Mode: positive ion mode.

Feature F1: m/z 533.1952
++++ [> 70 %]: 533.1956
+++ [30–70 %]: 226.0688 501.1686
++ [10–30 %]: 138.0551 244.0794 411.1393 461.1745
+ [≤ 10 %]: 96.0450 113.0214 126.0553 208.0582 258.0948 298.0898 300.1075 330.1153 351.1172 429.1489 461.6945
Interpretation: Ion C20H34N2NaO13+, likely [M+Na]+ of C20H34N2O13; structure open. Class: Organooxygen compounds. Retention 226 s.
Annotated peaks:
533.1956 = C20H34N2NaO13+ precursor
501.1686 = C19H30N2NaO12+
461.1745 = C17H30N2NaO11+
429.1489 = C16H26N2NaO10+
351.1172 = C14H20N2NaO7+
300.1075 = C13H18NO7+
298.0898 = C11H17NNaO7+
258.0948 = C9H17NNaO6+
244.0794 = C8H15NNaO6+
226.0688 = C8H13NNaO5+
208.0582 = C8H11NNaO4+
138.0551 = C7H8NO2+
126.0553 = C6H8NO2+
113.0214 = C3H6NaO3+
96.0450 = C5H6NO+
Candidates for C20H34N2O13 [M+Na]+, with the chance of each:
COC1OC(CO)C(OC2OC(CO)C(O)C(O)C2NC(C)=O)C(OC(C)C(=O)O)C1NC(C)=O (in silico) 18%
something else 82%

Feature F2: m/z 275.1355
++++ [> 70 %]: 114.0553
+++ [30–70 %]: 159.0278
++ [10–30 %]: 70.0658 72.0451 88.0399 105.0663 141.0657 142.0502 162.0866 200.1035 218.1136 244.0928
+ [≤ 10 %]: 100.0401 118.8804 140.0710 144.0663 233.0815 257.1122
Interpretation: Ion C10H19N4O5+, likely [M+H]+ of C10H18N4O5; structure open. Retention 253 s.
Annotated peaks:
244.0928 = C9H14N3O5+
218.1136 = C8H16N3O4+
200.1035 = C8H14N3O3+
159.0278 = C4H5N3O4+•
144.0663 = C6H10NO3+
142.0502 = C6H8NO3+
141.0657 = C6H9N2O2+
140.0710 = C7H10NO2+
114.0553 = C5H8NO2+
105.0663 = C3H9N2O2+
100.0401 = C4H6NO2+
88.0399 = C3H6NO2+
72.0451 = C3H6NO+
70.0658 = C4H8N+

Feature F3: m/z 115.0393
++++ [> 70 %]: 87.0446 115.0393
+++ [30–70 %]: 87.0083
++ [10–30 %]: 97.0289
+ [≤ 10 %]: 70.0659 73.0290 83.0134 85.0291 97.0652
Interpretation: Composition C5H7O3+; not identified further. May be an in-source fragment. Retention 237 s.
Annotated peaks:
115.0393 = C5H7O3+ precursor
97.0289 = C5H5O2+
87.0446 = C4H7O2+
87.0083 = C3H3O3+
73.0290 = C3H5O2+

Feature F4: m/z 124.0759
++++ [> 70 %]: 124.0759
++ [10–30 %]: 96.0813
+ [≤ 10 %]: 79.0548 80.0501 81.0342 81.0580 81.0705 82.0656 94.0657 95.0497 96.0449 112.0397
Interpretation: Composition C7H10NO+; not identified further. Retention 257 s.
Annotated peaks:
124.0759 = C7H10NO+ precursor
96.0813 = C6H10N+
96.0449 = C5H6NO+
81.0705 = C6H9+
80.0501 = C5H6N+
79.0548 = C6H7+

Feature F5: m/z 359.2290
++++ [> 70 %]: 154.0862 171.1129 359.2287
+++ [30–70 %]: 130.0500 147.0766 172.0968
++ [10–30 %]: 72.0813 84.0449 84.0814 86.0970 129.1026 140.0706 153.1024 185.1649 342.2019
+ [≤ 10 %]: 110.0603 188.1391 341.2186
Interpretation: Ion C16H31N4O5+, likely [M+H]+ of C16H30N4O5; structure open. Retention 246 s.
Annotated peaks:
359.2287 = C16H31N4O5+ precursor
341.2186 = C16H29N4O4+
188.1391 = C8H18N3O2+
185.1649 = C10H21N2O+
172.0968 = C8H14NO3+
171.1129 = C8H15N2O2+
154.0862 = C8H12NO2+
153.1024 = C8H13N2O+
147.0766 = C5H11N2O3+
140.0706 = C7H10NO2+
130.0500 = C5H8NO3+
129.1026 = C6H13N2O+
110.0603 = C6H8NO+
86.0970 = C5H12N+
84.0814 = C5H10N+
84.0449 = C4H6NO+
72.0813 = C4H10N+

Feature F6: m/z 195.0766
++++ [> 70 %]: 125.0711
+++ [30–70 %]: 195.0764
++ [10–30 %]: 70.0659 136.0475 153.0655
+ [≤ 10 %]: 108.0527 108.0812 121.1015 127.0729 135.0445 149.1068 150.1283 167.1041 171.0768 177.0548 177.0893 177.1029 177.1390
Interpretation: Composition C9H11N2O3+; not identified further. Retention 220 s.
Annotated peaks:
195.0764 = C9H11N2O3+ precursor
153.0655 = C7H9N2O2+
135.0445 = C8H7O2+
125.0711 = C6H9N2O+
70.0659 = C4H8N+
Candidates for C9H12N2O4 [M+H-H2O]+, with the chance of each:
O=C(O)CC1NC(=O)C2CCCN2C1=O 45%
something else 55%

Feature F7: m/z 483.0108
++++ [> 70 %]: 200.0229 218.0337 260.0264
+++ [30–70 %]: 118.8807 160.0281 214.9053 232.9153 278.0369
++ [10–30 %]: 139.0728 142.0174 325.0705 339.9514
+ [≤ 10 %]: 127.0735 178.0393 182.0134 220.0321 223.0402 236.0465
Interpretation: Not annotated. Retention 262 s.

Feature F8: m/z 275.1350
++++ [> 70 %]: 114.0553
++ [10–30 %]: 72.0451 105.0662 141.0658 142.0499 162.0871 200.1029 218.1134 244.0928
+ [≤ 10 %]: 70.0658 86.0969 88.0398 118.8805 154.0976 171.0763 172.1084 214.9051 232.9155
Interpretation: Ion C10H19N4O5+, likely [M+H]+ of C10H18N4O5; structure open. Retention 228 s.
Annotated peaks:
244.0928 = C9H14N3O5+
218.1134 = C8H16N3O4+
200.1029 = C8H14N3O3+
171.0763 = C7H11N2O3+
162.0871 = C5H12N3O3+
154.0976 = C7H12N3O+
142.0499 = C6H8NO3+
141.0658 = C6H9N2O2+
114.0553 = C5H8NO2+
105.0662 = C3H9N2O2+
88.0398 = C3H6NO2+
86.0969 = C5H12N+
72.0451 = C3H6NO+
70.0658 = C4H8N+

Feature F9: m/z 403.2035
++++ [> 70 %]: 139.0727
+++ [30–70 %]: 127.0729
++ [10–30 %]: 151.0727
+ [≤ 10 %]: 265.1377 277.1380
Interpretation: No confident match or formula. Retention 231 s.

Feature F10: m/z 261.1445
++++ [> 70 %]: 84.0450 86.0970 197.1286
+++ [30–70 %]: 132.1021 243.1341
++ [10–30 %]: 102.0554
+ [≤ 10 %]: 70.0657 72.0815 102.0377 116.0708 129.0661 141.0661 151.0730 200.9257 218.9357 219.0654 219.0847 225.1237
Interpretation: Ion C11H21N2O5+, likely [M+H]+ of C11H20N2O5; structure open. Class: Carboxylic acids and derivatives. Retention 242 s.
Annotated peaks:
243.1341 = C11H19N2O4+
225.1237 = C11H17N2O3+
197.1286 = C10H17N2O2+
141.0661 = C6H9N2O2+
132.1021 = C6H14NO2+
129.0661 = C5H9N2O2+
102.0554 = C4H8NO2+
86.0970 = C5H12N+
84.0450 = C4H6NO+
72.0815 = C4H10N+
Candidates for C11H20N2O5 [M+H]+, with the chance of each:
glutamylisoleucine, CCC(C)C(NC(=O)C(N)CCC(=O)O)C(=O)O 43%
Glu-Leu, CC(C)CC(NC(=O)C(N)CCC(=O)O)C(=O)O 3%
gamma-Glu-Ile, CCC(C)C(NC(=O)CCC(N)C(=O)O)C(=O)O 3%
something else 51%

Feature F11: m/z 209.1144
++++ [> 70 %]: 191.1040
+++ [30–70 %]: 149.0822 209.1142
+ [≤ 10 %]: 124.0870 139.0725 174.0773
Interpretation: Tentative composition C8H13N6O+. Retention 234 s.
Annotated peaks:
209.1142 = C8H13N6O+ precursor
191.1040 = C8H11N6+
174.0773 = C8H8N5+
149.0822 = C7H9N4+
124.0870 = C6H10N3+

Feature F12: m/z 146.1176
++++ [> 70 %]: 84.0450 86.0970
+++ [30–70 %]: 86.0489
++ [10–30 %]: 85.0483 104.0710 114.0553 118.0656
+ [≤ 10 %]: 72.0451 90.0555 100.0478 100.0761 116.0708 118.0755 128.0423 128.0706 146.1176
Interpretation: Composition C7H16NO2+; not identified further. Class: Carboxylic acids and derivatives. Retention 265 s.
Annotated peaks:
146.1176 = C7H16NO2+ precursor
104.0710 = C4H10NO2+
86.0970 = C5H12N+
84.0450 = C4H6NO+
72.0451 = C3H6NO+

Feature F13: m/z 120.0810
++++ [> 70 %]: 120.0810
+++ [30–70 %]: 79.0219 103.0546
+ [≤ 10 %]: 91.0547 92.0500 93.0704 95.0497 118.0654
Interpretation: Composition C8H10N+; not identified further. Retention 219 s.
Annotated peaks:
120.0810 = C8H10N+ precursor
103.0546 = C8H7+
93.0704 = C7H9+
92.0500 = C6H6N+
91.0547 = C7H7+

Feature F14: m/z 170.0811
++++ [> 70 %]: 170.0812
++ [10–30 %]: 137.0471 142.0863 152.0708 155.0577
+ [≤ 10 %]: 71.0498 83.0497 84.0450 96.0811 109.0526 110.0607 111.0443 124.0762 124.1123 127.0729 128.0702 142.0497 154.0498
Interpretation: Composition C8H12NO3+; not identified further. Retention 220 s.
Annotated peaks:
170.0812 = C8H12NO3+ precursor
155.0577 = C7H9NO3+•
154.0498 = C7H8NO3+
152.0708 = C8H10NO2+
142.0863 = C7H12NO2+
142.0497 = C6H8NO3+
137.0471 = C7H7NO2+•
128.0702 = C6H10NO2+
124.0762 = C7H10NO+
111.0443 = C6H7O2+
110.0607 = C6H8NO+
109.0526 = C6H7NO+•
96.0811 = C6H10N+
84.0450 = C4H6NO+
83.0497 = C5H7O+
71.0498 = C4H7O+

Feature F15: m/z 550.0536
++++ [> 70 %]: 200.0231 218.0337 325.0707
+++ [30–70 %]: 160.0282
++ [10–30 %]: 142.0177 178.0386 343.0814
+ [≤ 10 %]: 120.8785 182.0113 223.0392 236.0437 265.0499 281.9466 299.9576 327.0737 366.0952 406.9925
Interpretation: Unknown. Retention 259 s.

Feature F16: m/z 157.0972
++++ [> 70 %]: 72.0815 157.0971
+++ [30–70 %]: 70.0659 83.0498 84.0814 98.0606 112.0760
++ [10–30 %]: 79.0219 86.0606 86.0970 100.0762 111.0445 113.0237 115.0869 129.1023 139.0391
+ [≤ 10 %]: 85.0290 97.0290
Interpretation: Ion C7H13N2O2+, likely [M+H]+ of C7H12N2O2; structure open. Retention 245 s.
Annotated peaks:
157.0971 = C7H13N2O2+ precursor
129.1023 = C6H13N2O+
115.0869 = C5H11N2O+
112.0760 = C6H10NO+
111.0445 = C6H7O2+
100.0762 = C5H10NO+
98.0606 = C5H8NO+
97.0290 = C5H5O2+
86.0970 = C5H12N+
86.0606 = C4H8NO+
85.0290 = C4H5O2+
84.0814 = C5H10N+
83.0498 = C5H7O+
72.0815 = C4H10N+
70.0659 = C4H8N+

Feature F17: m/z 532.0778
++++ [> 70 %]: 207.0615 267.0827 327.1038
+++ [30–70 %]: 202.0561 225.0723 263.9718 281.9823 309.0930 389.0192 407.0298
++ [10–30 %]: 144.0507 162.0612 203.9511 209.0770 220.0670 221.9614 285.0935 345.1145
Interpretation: Unknown. Retention 251 s.

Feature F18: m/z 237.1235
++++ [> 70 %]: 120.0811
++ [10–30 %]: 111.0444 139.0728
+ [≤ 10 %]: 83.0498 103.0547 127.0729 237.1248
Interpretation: Ion C12H17N2O3+, likely [M+H]+ of C12H16N2O3; structure open. Class: Carboxylic acids and derivatives. Retention 247 s.
Annotated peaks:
237.1248 = C12H17N2O3+ precursor
120.0811 = C8H10N+
111.0444 = C6H7O2+

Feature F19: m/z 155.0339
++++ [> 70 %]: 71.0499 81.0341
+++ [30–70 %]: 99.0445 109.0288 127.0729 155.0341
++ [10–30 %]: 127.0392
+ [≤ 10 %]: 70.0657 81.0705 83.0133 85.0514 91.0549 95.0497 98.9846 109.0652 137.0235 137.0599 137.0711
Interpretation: Level 3: C7H6O4 | [M+H]+ | patulin or isomer | O=C1C=C2C(=CCOC2O)O1. Belongs to Organoheterocyclic compounds / Pyrans. Retention 257 s.
Annotated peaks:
155.0341 = C7H7O4+ precursor
137.0235 = C7H5O3+
127.0392 = C6H7O3+
109.0288 = C6H5O2+
99.0445 = C5H7O2+
83.0133 = C4H3O2+
81.0341 = C5H5O+
71.0499 = C4H7O+

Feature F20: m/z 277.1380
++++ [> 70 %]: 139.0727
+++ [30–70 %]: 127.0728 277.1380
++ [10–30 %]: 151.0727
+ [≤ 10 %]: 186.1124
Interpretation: Unassigned. Retention 224 s.

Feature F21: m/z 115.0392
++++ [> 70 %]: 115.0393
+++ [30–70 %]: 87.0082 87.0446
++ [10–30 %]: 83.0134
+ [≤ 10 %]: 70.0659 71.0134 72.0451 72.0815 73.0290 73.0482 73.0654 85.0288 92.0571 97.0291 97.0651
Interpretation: Composition C5H7O3+; not identified further. Retention 261 s.
Annotated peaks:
115.0393 = C5H7O3+ precursor
97.0291 = C5H5O2+
87.0446 = C4H7O2+
87.0082 = C3H3O3+
83.0134 = C4H3O2+
73.0290 = C3H5O2+
71.0134 = C3H3O2+

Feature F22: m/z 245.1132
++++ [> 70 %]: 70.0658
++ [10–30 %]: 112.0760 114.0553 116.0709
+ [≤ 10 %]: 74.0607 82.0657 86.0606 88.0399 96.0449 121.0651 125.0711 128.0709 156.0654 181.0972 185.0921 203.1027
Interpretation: Ion C10H17N2O5+, likely [M+H]+ of C10H16N2O5; structure open. Class: Carboxylic acids and derivatives. Retention 230 s.
Annotated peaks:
203.1027 = C8H15N2O4+
181.0972 = C9H13N2O2+
125.0711 = C6H9N2O+
121.0651 = C8H9O+
116.0709 = C5H10NO2+
114.0553 = C5H8NO2+
112.0760 = C6H10NO+
88.0399 = C3H6NO2+
86.0606 = C4H8NO+
82.0657 = C5H8N+
74.0607 = C3H8NO+
70.0658 = C4H8N+
Candidates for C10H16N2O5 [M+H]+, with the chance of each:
CC(=O)N1CCCC1C(=O)NC(CO)C(=O)O (in silico) 9%
Prolylglutamic acid, O=C(O)CCC(NC(=O)C1CCCN1)C(=O)O 3%
something else 88%

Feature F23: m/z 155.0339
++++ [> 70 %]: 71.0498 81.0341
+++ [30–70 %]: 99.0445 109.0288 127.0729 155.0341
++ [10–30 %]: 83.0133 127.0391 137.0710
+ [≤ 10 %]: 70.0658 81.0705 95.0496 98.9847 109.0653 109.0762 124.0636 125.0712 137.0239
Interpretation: Formula C7H6O4, ion [M+H]+. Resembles patulin (O=C1C=C2C(=CCOC2O)O1) but not peak for peak; possibly an isomer. Class: Pyrans. Retention 233 s.
Annotated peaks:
155.0341 = C7H7O4+ precursor
137.0239 = C7H5O3+
127.0391 = C6H7O3+
109.0288 = C6H5O2+
99.0445 = C5H7O2+
83.0133 = C4H3O2+
81.0341 = C5H5O+
71.0498 = C4H7O+

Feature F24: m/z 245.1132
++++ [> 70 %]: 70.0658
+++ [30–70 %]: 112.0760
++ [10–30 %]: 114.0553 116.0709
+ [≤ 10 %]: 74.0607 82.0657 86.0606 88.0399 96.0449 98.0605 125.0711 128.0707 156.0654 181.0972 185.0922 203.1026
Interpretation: Ion C10H17N2O5+, likely [M+H]+ of C10H16N2O5; structure open. Class: Carboxylic acids and derivatives. Retention 255 s.
Annotated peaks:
203.1026 = C8H15N2O4+
181.0972 = C9H13N2O2+
116.0709 = C5H10NO2+
114.0553 = C5H8NO2+
112.0760 = C6H10NO+
88.0399 = C3H6NO2+
86.0606 = C4H8NO+
82.0657 = C5H8N+
74.0607 = C3H8NO+
70.0658 = C4H8N+
Candidates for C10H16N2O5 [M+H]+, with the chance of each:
CC(=O)N1CCCC1C(=O)NC(CO)C(=O)O (in silico) 9%
Prolylglutamic acid, O=C(O)CCC(NC(=O)C1CCCN1)C(=O)O 3%
something else 88%

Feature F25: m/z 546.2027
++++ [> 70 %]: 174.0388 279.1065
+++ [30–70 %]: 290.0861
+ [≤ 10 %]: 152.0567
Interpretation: Unassigned. Retention 225 s.

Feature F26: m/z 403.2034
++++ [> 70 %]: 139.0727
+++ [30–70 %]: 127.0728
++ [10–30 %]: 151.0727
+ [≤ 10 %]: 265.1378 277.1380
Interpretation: Unassigned. Retention 255 s.

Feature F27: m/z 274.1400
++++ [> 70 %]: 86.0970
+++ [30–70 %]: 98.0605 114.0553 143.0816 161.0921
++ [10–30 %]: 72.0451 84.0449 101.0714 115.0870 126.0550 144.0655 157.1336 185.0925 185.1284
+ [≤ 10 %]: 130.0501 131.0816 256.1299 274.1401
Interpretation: Ion C11H20N3O5+, likely [M+H]+ of C11H19N3O5; structure open. Retention 239 s.
Annotated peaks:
274.1401 = C11H20N3O5+ precursor
256.1299 = C11H18N3O4+
185.1284 = C9H17N2O2+
185.0925 = C8H13N2O3+
161.0921 = C6H13N2O3+
157.1336 = C8H17N2O+
144.0655 = C6H10NO3+
143.0816 = C6H11N2O2+
131.0816 = C5H11N2O2+
130.0501 = C5H8NO3+
126.0550 = C6H8NO2+
115.0870 = C5H11N2O+
114.0553 = C5H8NO2+
101.0714 = C4H9N2O+
98.0605 = C5H8NO+
86.0970 = C5H12N+
84.0449 = C4H6NO+
72.0451 = C3H6NO+
Candidates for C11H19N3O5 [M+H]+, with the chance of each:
CC(=O)NC(C)C(=O)NC(C)C(=O)NC(C)C(=O)O 18%
CC(=O)NCCC(=O)NCCC(=O)NC(C)C(=O)O (in silico) 3%
something else 79%

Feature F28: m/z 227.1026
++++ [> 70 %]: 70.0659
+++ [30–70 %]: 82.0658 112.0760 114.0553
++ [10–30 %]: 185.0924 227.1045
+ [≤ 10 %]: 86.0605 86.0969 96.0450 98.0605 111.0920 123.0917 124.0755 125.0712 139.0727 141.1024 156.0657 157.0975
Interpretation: Composition C10H15N2O4+; not identified further. Class: Carboxylic acids and derivatives. Retention 241 s.
Annotated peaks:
227.1045 = C10H15N2O4+ precursor
185.0924 = C8H13N2O3+
157.0975 = C7H13N2O2+
156.0657 = C7H10NO3+
141.1024 = C7H13N2O+
125.0712 = C6H9N2O+
124.0755 = C7H10NO+
123.0917 = C7H11N2+
114.0553 = C5H8NO2+
112.0760 = C6H10NO+
98.0605 = C5H8NO+
96.0450 = C5H6NO+
86.0969 = C5H12N+
82.0658 = C5H8N+
70.0659 = C4H8N+

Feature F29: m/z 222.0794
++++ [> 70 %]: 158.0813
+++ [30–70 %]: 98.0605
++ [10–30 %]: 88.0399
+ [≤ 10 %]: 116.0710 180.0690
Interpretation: Ion C8H16NO4S+, likely [M+H]+ of C8H15NO4S; structure open. Class: Carboxylic acids and derivatives. Retention 223 s.
Annotated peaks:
158.0813 = C7H12NO3+
116.0710 = C5H10NO2+
98.0605 = C5H8NO+
88.0399 = C3H6NO2+

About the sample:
Listed for the study as a whole: Fungi, Bacteria, Eukaryota
Preparation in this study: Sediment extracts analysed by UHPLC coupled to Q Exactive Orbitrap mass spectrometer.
Run details: material: ocean sediment; method: UHPLC Q Exactive Orbitrap
Dataset: Ocean Sediments
